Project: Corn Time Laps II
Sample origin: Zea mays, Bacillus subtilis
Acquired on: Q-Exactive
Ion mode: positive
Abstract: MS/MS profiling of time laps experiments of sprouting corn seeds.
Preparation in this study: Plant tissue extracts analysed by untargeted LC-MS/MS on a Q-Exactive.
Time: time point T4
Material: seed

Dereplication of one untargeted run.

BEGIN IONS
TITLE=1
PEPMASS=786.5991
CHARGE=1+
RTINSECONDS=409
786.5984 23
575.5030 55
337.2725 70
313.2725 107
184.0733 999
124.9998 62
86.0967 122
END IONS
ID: [M+H]+ of PC 36:2, C44H84NO8P (rule-based lipid annotation).
Peak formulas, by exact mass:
  86.0967 = C5H12N+
  124.9998 = C2H6O4P+
  184.0733 = C5H15NO4P+
  313.2725 = C19H37O3+
  337.2725 = C21H37O3+
  575.5030 = C37H67O4+
  786.5984 = C44H85NO8P+ precursor

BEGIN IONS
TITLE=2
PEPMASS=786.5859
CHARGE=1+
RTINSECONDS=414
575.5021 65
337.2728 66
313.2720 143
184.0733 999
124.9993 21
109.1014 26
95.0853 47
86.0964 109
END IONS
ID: Not annotated.

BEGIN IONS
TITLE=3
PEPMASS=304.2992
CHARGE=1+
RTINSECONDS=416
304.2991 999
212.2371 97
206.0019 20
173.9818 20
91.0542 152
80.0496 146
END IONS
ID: The ion is C21H38N+. Class: Benzene and substituted derivatives. Estimated probability 1.00.
Peak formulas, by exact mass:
  80.0496 = C5H6N+
  91.0542 = C7H7+
  212.2371 = C14H30N+
  304.2991 = C21H38N+ precursor
